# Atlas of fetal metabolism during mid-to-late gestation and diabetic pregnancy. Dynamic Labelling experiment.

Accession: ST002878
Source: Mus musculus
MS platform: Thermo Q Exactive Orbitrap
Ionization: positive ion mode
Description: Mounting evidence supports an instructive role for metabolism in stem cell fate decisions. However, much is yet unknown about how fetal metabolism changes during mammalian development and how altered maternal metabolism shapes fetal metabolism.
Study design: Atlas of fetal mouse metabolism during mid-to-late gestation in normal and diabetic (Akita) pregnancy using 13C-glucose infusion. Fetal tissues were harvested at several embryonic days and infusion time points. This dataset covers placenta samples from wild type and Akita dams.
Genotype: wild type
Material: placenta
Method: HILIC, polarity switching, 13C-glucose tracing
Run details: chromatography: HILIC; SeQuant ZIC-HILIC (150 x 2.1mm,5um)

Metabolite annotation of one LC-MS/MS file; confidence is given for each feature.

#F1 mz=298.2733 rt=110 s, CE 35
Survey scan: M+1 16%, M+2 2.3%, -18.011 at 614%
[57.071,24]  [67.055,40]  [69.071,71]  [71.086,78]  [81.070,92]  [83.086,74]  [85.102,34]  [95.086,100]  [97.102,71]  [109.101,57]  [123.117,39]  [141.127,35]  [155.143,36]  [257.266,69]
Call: The ion is C18H36NO2+.
Peak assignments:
57.071 C4H9+
67.055 C5H7+
69.071 C5H9+
71.086 C5H11+
81.070 C6H9+
83.086 C6H11+
85.102 C6H13+
95.086 C7H11+
97.102 C7H13+
109.101 C8H13+ (loss of C10H23NO2)
123.117 C9H15+ (loss of C9H21NO2)
141.127 C9H17O+ (loss of C9H19NO)
155.143 C10H19O+ (loss of C8H17NO)

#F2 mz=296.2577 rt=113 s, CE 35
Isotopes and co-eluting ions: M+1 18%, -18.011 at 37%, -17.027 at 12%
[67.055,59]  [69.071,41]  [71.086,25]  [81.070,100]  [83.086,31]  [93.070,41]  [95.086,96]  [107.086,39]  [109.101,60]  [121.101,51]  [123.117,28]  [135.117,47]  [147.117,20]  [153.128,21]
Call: The ion is C18H34NO2+.
Peak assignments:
67.055 C5H7+
69.071 C5H9+
71.086 C5H11+
81.070 C6H9+
83.086 C6H11+
93.070 C7H9+
95.086 C7H11+
107.086 C8H11+ (loss of C10H23NO2)
109.101 C8H13+ (loss of C10H21NO2)
121.101 C9H13+ (loss of C9H21NO2)
123.117 C9H15+ (loss of C9H19NO2)
135.117 C10H15+ (loss of C8H19NO2)
147.117 C11H15+ (loss of C7H19NO2)
153.128 C10H17O+ (loss of C8H17NO)

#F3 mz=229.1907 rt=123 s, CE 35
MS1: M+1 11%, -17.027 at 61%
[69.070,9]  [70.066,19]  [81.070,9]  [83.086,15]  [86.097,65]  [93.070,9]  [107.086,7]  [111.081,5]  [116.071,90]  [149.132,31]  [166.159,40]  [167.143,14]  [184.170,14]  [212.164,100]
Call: Tentative composition C12H25N2O2+.
Peak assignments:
69.070 C5H9+ (loss of C7H16N2O2)
70.066 C4H8N+ (loss of C8H17NO2)
81.070 C6H9+ (loss of C6H16N2O2)
83.086 C6H11+ (loss of C6H14N2O2)
86.097 C5H12N+ (loss of C7H13NO2)
93.070 C7H9+ (loss of C5H16N2O2)
107.086 C8H11+ (loss of C4H14N2O2)
111.081 C7H11O+ (loss of C5H14N2O)
116.071 C5H10NO2+ (loss of C7H15N)
149.132 C11H17+ (loss of CH8N2O2)
166.159 C11H20N+ (loss of CH5NO2)
167.143 C11H19O+ (loss of CH6N2O)
184.170 C11H22NO+ (loss of CH3NO)
212.164 C12H22NO2+ (loss of NH3)

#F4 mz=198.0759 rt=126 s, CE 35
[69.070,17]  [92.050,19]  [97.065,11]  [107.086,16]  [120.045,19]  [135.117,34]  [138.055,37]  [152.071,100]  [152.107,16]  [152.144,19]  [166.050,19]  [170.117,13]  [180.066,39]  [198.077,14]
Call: The ion is C9H12NO4+.
Peak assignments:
69.070 C5H9+ (loss of C4H3NO4)
92.050 C6H6N+ (loss of C3H6O4)
97.065 C6H9O+ (loss of C3H3NO3)
107.086 C8H11+ (loss of CHNO4)
120.045 C7H6NO+ (loss of C2H6O3)
138.055 C7H8NO2+ (loss of C2H4O2)
152.071 C8H10NO2+ (loss of CH2O2)
166.050 C8H8NO3+ (loss of CH4O)
180.066 C9H10NO3+ (loss of H2O)
198.077 C9H12NO4+ (precursor)

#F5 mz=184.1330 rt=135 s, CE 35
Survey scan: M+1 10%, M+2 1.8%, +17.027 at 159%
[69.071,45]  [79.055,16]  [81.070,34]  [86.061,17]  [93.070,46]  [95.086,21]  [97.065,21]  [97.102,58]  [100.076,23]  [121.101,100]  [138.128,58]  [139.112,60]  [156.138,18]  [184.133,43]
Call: The ion is C10H18NO2+.
Peak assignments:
69.071 C5H9+ (loss of C5H9NO2)
79.055 C6H7+ (loss of C4H11NO2)
81.070 C6H9+ (loss of C4H9NO2)
86.061 C4H8NO+ (loss of C6H10O)
93.070 C7H9+ (loss of C3H9NO2)
95.086 C7H11+ (loss of C3H7NO2)
97.065 C6H9O+ (loss of C4H9NO)
97.102 C7H13+ (loss of C3H5NO2)
100.076 C5H10NO+ (loss of C5H8O)
121.101 C9H13+ (loss of CH5NO2)
138.128 C9H16N+ (loss of CH2O2)
139.112 C9H15O+ (loss of CH3NO)
156.138 C9H18NO+ (loss of CO)
184.133 C10H18NO2+ (precursor)

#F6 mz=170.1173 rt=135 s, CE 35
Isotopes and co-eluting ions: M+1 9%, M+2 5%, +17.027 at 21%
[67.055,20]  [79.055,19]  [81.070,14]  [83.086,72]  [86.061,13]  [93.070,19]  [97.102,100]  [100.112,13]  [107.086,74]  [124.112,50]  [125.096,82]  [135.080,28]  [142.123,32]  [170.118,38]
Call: The ion is C9H16NO2+.
Structure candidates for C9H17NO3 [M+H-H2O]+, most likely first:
9-amino-9-oxononanoic acid, NC(=O)CCCCCCCC(=O)O: 10%
something else: 90%
Peak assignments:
67.055 C5H7+ (loss of C4H9NO2)
79.055 C6H7+ (loss of C3H9NO2)
81.070 C6H9+ (loss of C3H7NO2)
83.086 C6H11+ (loss of C3H5NO2)
86.061 C4H8NO+ (loss of C5H8O)
93.070 C7H9+ (loss of C2H7NO2)
97.102 C7H13+ (loss of C2H3NO2)
100.112 C6H14N+ (loss of C3H2O2)
107.086 C8H11+ (loss of CH5NO2)
124.112 C8H14N+ (loss of CH2O2)
125.096 C8H13O+ (loss of CH3NO)
135.080 C9H11O+ (loss of H2O + NH3)
142.123 C8H16NO+ (loss of CO)
170.118 C9H16NO2+ (precursor)

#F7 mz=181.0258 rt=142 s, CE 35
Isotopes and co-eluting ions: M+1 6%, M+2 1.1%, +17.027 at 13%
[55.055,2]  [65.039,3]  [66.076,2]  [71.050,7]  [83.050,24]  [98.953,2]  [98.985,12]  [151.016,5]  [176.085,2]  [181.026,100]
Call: The ion is C5H10O5P+.
Structure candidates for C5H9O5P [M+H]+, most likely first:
O=P12OCC(CO)(CO1)CO2: 31%
O=P1(O)OCC2(COC2)CO1 (in silico): 6%
something else: 63%
Peak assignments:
55.055 C4H7+ (loss of CH3O5P)
65.039 C5H5+ (loss of H5O5P)
71.050 C4H7O+ (loss of CH3O4P)
83.050 C5H7O+ (loss of H3PO4)
98.985 H4O4P+ (loss of C5H6O)
151.016 C4H8O4P+ (loss of CH2O)
181.026 C5H10O5P+ (precursor)

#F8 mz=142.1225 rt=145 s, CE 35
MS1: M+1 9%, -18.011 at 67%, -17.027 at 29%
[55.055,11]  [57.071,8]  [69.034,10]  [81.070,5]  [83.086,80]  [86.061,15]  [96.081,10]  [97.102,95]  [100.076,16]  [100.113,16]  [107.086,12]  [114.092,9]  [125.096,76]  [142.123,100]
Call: The ion is C8H16NO+.
Peak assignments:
55.055 C4H7+ (loss of C4H9NO)
57.071 C4H9+ (loss of C4H7NO)
69.034 C4H5O+ (loss of C4H11N)
81.070 C6H9+ (loss of C2H7NO)
83.086 C6H11+ (loss of C2H5NO)
86.061 C4H8NO+ (loss of C4H8)
96.081 C6H10N+ (loss of C2H6O)
97.102 C7H13+ (loss of CH3NO)
100.076 C5H10NO+ (loss of C3H6)
100.113 C6H14N+ (loss of C2H2O)
107.086 C8H11+ (loss of H2O + NH3)
114.092 C6H12NO+ (loss of C2H4)
125.096 C8H13O+ (loss of NH3)
142.123 C8H16NO+ (precursor)

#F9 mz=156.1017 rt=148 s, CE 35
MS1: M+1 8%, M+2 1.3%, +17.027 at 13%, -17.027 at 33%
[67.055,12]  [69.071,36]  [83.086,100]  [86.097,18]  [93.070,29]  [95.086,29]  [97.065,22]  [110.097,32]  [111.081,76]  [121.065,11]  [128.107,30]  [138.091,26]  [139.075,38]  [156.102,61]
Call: The ion is C8H14NO2+.
Peak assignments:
67.055 C5H7+ (loss of C3H7NO2)
69.071 C5H9+ (loss of C3H5NO2)
83.086 C6H11+ (loss of C2H3NO2)
86.097 C5H12N+ (loss of C3H2O2)
93.070 C7H9+ (loss of CH5NO2)
95.086 C7H11+ (loss of CH3NO2)
97.065 C6H9O+ (loss of C2H5NO)
110.097 C7H12N+ (loss of CH2O2)
111.081 C7H11O+ (loss of CH3NO)
121.065 C8H9O+ (loss of H2O + NH3)
128.107 C7H14NO+ (loss of CO)
138.091 C8H12NO+ (loss of H2O)
139.075 C8H11O2+ (loss of NH3)
156.102 C8H14NO2+ (precursor)

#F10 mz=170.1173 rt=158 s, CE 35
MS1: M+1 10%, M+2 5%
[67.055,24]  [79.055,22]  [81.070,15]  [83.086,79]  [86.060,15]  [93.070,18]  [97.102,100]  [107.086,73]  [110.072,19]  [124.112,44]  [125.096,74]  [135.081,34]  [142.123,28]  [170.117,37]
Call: The ion is C9H16NO2+.
Structure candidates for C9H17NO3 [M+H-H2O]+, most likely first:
9-amino-9-oxononanoic acid, NC(=O)CCCCCCCC(=O)O: 10%
something else: 90%
Peak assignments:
67.055 C5H7+ (loss of C4H9NO2)
79.055 C6H7+ (loss of C3H9NO2)
81.070 C6H9+ (loss of C3H7NO2)
83.086 C6H11+ (loss of C3H5NO2)
86.060 C4H8NO+ (loss of C5H8O)
93.070 C7H9+ (loss of C2H7NO2)
97.102 C7H13+ (loss of C2H3NO2)
107.086 C8H11+ (loss of CH5NO2)
124.112 C8H14N+ (loss of CH2O2)
125.096 C8H13O+ (loss of CH3NO)
135.081 C9H11O+ (loss of H2O + NH3)
142.123 C8H16NO+ (loss of CO)
170.117 C9H16NO2+ (precursor)

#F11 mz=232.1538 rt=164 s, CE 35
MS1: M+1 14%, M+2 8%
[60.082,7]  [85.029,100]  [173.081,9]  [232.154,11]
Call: CAR 4:0, C11H21NO4, [M+H]+; acylcarnitine by its class-specific fragments.
Peak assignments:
60.082 C3H10N+ (loss of C8H12O4)
85.029 C4H5O2+ (loss of C7H17NO2)
173.081 C8H13O4+ (loss of C3H9N)
232.154 C11H22NO4+ (precursor)

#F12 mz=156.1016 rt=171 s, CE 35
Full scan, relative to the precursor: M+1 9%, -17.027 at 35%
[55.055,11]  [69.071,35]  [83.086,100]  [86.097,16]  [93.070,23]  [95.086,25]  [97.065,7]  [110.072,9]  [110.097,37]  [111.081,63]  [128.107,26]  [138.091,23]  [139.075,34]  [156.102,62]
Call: The ion is C8H14NO2+.
Peak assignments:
55.055 C4H7+ (loss of C4H7NO2)
69.071 C5H9+ (loss of C3H5NO2)
83.086 C6H11+ (loss of C2H3NO2)
86.097 C5H12N+ (loss of C3H2O2)
93.070 C7H9+ (loss of CH5NO2)
95.086 C7H11+ (loss of CH3NO2)
97.065 C6H9O+ (loss of C2H5NO)
110.097 C7H12N+ (loss of CH2O2)
111.081 C7H11O+ (loss of CH3NO)
128.107 C7H14NO+ (loss of CO)
138.091 C8H12NO+ (loss of H2O)
139.075 C8H11O2+ (loss of NH3)
156.102 C8H14NO2+ (precursor)

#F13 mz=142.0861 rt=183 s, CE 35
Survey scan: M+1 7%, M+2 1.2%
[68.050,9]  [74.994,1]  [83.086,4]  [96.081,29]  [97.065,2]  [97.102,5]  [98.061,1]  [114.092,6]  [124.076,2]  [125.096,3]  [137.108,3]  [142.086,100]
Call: The ion is C7H12NO2+. Likely class: Carboxylic acids and derivatives.
Peak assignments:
68.050 C4H6N+ (loss of C3H6O2)
83.086 C6H11+ (loss of CHNO2)
96.081 C6H10N+ (loss of CH2O2)
97.065 C6H9O+ (loss of CH3NO)
98.061 C5H8NO+ (loss of C2H4O)
114.092 C6H12NO+ (loss of CO)
124.076 C7H10NO+ (loss of H2O)
142.086 C7H12NO2+ (precursor)

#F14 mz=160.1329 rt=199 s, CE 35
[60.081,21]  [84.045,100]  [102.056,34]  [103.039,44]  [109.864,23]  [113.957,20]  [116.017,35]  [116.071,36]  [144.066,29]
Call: The ion is C8H18NO2+.
Peak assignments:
60.081 C3H10N+ (loss of C5H8O2)
84.045 C4H6NO+ (loss of C4H12O)
102.056 C4H8NO2+ (loss of C4H10)
116.071 C5H10NO2+ (loss of C3H8)

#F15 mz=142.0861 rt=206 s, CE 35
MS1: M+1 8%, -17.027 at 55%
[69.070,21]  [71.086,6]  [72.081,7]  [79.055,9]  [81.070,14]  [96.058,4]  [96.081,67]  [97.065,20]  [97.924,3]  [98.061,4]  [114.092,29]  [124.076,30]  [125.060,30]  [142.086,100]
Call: The ion is C7H12NO2+.
Peak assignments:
69.070 C5H9+ (loss of C2H3NO2)
71.086 C5H11+ (loss of C2HNO2)
72.081 C4H10N+ (loss of C3H2O2)
79.055 C6H7+ (loss of CH5NO2)
81.070 C6H9+ (loss of CH3NO2)
96.081 C6H10N+ (loss of CH2O2)
97.065 C6H9O+ (loss of CH3NO)
98.061 C5H8NO+ (loss of C2H4O)
114.092 C6H12NO+ (loss of CO)
124.076 C7H10NO+ (loss of H2O)
125.060 C7H9O2+ (loss of NH3)
142.086 C7H12NO2+ (precursor)

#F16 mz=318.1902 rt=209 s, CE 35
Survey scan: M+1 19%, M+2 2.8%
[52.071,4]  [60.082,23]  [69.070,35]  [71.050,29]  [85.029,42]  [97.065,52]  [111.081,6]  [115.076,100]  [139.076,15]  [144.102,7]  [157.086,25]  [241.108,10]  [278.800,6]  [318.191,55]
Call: Fragments are those of a acylcarnitine. Mass fits CAR 8:1;O2, C15H27NO6, as [M+H]+.
Peak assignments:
60.082 C3H10N+
69.070 C5H9+
71.050 C4H7O+
85.029 C4H5O2+
97.065 C6H9O+
111.081 C7H11O+
115.076 C6H11O2+
139.076 C8H11O2+ (loss of C7H17NO4)
144.102 C7H14NO2+ (loss of C8H14O4)
157.086 C8H13O3+ (loss of C7H15NO3)
241.108 C12H17O5+ (loss of C3H11NO)
318.191 C15H28NO6+ (precursor)

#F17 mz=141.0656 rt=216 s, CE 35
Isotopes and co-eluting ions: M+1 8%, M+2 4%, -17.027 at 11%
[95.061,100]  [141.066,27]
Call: Likely formula C6H8N2O2 ([M+H]+, ion C6H9N2O2+).
Structure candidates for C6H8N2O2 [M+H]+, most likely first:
Methylimidazoleacetic acid, Cn1cnc(CC(=O)O)c1: 26%
something else: 74%
Peak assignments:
95.061 C5H7N2+ (loss of CH2O2)
141.066 C6H9N2O2+ (precursor)

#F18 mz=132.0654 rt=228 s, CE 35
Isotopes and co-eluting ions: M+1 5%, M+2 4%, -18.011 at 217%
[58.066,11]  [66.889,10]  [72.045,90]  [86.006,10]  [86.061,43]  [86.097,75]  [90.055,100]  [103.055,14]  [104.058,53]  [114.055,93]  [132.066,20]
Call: Likely formula C5H9NO3 ([M+H]+, ion C5H10NO3+). Likely class: Carboxylic acids and derivatives.
Structure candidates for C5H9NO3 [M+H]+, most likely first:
N-Acetyl-beta-alanine, CC(=O)NCCC(=O)O: 43%
N-acetylalanine, CC(=O)NC(C)C(=O)O: 14%
something else: 43%
Peak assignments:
58.066 C3H8N+ (loss of C2H2O3)
72.045 C3H6NO+ (loss of C2H4O2)
86.061 C4H8NO+ (loss of CH2O2)
90.055 C3H8NO2+ (loss of C2H2O)
114.055 C5H8NO2+ (loss of H2O)
132.066 C5H10NO3+ (precursor)

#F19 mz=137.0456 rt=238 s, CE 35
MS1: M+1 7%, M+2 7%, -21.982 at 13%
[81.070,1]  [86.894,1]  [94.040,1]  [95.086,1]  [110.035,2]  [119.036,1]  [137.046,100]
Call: Likely formula C5H4N4O ([M+H]+, ion C5H5N4O+). Likely class: Imidazopyrimidines.
Structure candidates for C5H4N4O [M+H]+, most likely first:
Hypoxanthine, Oc1ncnc2nc[nH]c12: 43%
Allopurinol, Oc1ncnc2n[nH]cc12: 7%
something else: 50%
Peak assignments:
94.040 C4H4N3+ (loss of HNCO)
110.035 C4H4N3O+ (loss of HCN)
119.036 C5H3N4+ (loss of H2O)
137.046 C5H5N4O+ (precursor)

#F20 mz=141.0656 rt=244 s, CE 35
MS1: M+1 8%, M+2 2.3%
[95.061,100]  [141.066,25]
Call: Likely formula C6H8N2O2 ([M+H]+, ion C6H9N2O2+).
Structure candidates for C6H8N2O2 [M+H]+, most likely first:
Methylimidazoleacetic acid, Cn1cnc(CC(=O)O)c1: 26%
something else: 74%
Peak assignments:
95.061 C5H7N2+ (loss of CH2O2)
141.066 C6H9N2O2+ (precursor)

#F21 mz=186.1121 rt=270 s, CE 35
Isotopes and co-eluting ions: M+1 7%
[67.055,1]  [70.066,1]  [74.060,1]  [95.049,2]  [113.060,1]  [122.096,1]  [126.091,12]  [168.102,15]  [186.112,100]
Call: Likely formula C9H15NO3 ([M+H]+, ion C9H16NO3+).
Structure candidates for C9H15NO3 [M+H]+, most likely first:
Ecgonine, CN1C2CCC1C(C(=O)O)C(O)C2: 38%
2-[(1R,5S)-3-oxa-9-azabicyclo[3.3.1]nonan-7-yl]acetic acid, O=C(O)CC1CC2COCC(C1)N2: 6%
something else: 56%
Peak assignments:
70.066 C4H8N+ (loss of C5H8O3)
74.060 C3H8NO+ (loss of C6H8O2)
95.049 C6H7O+ (loss of C3H9NO2)
113.060 C6H9O2+ (loss of C3H7NO)
122.096 C8H12N+ (loss of CH2O2 + H2O)
126.091 C7H12NO+ (loss of C2H4O2)
168.102 C9H14NO2+ (loss of H2O)
186.112 C9H16NO3+ (precursor)

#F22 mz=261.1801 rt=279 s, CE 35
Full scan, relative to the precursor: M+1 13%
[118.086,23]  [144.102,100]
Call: The ion is C12H25N2O4+.
Peak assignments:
118.086 C5H12NO2+ (loss of C7H13NO2)
144.102 C7H14NO2+ (loss of C5H11NO2)

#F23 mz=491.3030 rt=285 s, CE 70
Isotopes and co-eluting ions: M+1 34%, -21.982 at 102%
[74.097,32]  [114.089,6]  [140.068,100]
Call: No confident match or formula.

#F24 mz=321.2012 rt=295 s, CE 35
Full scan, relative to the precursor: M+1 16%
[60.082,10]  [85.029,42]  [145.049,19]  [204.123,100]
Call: Tentative composition C14H29N2O6+.
Peak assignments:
60.082 C3H10N+
85.029 C4H5O2+
145.049 C6H9O4+ (loss of C8H20N2O2)
204.123 C9H18NO4+ (loss of C5H11NO2)

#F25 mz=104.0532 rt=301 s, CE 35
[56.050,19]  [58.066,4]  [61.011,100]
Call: Likely formula C4H9NS ([M+H]+, ion C4H10NS+).
Structure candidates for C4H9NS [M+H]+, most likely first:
CSCCC=N (in silico): 17%
1-(methylsulfanylmethyl)aziridine, CSCN1CC1: 10%
N-(methylsulfanylmethyl)ethenamine, C=CNCSC: 5%
something else: 68%
Peak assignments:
56.050 C3H6N+ (loss of CH4S)
61.011 C2H5S+ (loss of C2H5N)

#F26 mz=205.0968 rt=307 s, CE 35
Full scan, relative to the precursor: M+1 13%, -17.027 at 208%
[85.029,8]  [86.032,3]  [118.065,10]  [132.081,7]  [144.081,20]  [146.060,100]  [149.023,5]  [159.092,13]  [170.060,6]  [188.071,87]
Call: Level 2: Tryptophan | C11H12N2O2 | [M+H]+ | c1[nH]c2ccccc2c1CC(N)C(=O)O Ambiguous: O=C(O)CNCc1c[nH]c2ccccc12 fits too.
Peak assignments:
118.065 C8H8N+ (loss of C3H5NO2)
132.081 C9H10N+ (loss of C2H3NO2)
144.081 C10H10N+ (loss of CH3NO2)
146.060 C9H8NO+ (loss of C2H5NO)
159.092 C10H11N2+ (loss of CH2O2)
170.060 C11H8NO+ (loss of H2O + NH3)
188.071 C11H10NO2+ (loss of NH3)

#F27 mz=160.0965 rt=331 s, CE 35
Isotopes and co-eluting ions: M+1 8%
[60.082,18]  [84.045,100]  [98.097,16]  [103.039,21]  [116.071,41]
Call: The ion is C7H14NO3+.
Peak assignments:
60.082 C3H10N+ (loss of C4H4O3)
84.045 C4H6NO+ (loss of C3H8O2)
98.097 C6H12N+ (loss of CH2O3)
103.039 C4H7O3+ (loss of C3H7N)
116.071 C5H10NO2+ (loss of C2H4O)

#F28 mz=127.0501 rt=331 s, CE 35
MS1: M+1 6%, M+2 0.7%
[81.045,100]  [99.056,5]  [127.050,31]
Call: The ion is C5H7N2O2+.
Structure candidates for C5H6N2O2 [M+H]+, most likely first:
1-Imidazoleacetic acid, O=C(O)Cn1ccnc1: 11%
4-imidazoleacetic acid, O=C(O)Cc1cnc[nH]1: 11%
something else: 78%
Peak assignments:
81.045 C4H5N2+ (loss of CH2O2)
99.056 C4H7N2O+ (loss of CO)
127.050 C5H7N2O2+ (precursor)

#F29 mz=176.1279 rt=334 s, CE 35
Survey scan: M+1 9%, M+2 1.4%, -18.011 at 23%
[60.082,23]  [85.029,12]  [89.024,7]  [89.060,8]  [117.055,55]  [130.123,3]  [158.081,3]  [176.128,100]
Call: Level 3: related to the [M]+ ion of Carnitine, C[N+](C)(C)CC(O)CC(=O)O, with +CH2 (+14.0157 Da). Ion formula C8H18NO3+. Treat the relationship as a lead only.
Peak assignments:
60.082 C3H10N+ (loss of C5H8O3)
85.029 C4H5O2+ (loss of C4H13NO)
117.055 C5H9O3+ (loss of C3H9N)
176.128 C8H18NO3+ (precursor)

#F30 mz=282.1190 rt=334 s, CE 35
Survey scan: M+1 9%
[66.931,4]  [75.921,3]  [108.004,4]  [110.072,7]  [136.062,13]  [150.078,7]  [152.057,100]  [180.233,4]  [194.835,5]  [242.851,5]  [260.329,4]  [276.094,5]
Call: Likely formula C11H15N5O4 ([M+H]+, ion C11H16N5O4+).
Peak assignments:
110.072 C5H8N3+ (loss of C6H8N2O4)
136.062 C5H6N5+ (loss of C6H10O4)
150.078 C6H8N5+ (loss of C5H8O4)
152.057 C5H6N5O+ (loss of C6H10O3)

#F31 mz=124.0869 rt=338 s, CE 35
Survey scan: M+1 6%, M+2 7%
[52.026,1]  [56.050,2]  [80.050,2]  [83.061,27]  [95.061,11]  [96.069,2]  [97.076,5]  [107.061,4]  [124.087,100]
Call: The ion is C6H10N3+.
Peak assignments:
56.050 C3H6N+ (loss of C3H4N2)
80.050 C5H6N+ (loss of CH4N2)
83.061 C4H7N2+ (loss of C2H3N)
95.061 C5H7N2+ (loss of CH3N)
97.076 C5H9N2+ (loss of HCN)
107.061 C6H7N2+ (loss of NH3)
124.087 C6H10N3+ (precursor)

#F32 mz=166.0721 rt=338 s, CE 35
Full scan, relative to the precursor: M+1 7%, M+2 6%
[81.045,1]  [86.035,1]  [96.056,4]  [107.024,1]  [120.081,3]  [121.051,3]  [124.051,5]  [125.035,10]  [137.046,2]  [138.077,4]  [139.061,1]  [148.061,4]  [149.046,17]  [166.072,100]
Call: Likely formula C6H7N5O ([M+H]+, ion C6H8N5O+).
Peak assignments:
81.045 C4H5N2+ (loss of C2H3N3O)
96.056 C4H6N3+ (loss of C2H2N2O)
107.024 C5H3N2O+ (loss of CH5N3)
121.051 C5H5N4+ (loss of CH3NO)
124.051 C5H6N3O+ (loss of CH2N2)
137.046 C5H5N4O+ (loss of CH3N)
138.077 C5H8N5+ (loss of CO)
139.061 C5H7N4O+ (loss of HCN)
148.061 C6H6N5+ (loss of H2O)
149.046 C6H5N4O+ (loss of NH3)
166.072 C6H8N5O+ (precursor)

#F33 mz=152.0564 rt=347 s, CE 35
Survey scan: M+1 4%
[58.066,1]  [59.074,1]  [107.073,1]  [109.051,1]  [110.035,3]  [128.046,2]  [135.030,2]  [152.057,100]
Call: The ion is C5H6N5O+.
Peak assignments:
109.051 C4H5N4+ (loss of HNCO)
110.035 C4H4N3O+ (loss of CH2N2)
135.030 C5H3N4O+ (loss of NH3)
152.057 C5H6N5O+ (precursor)
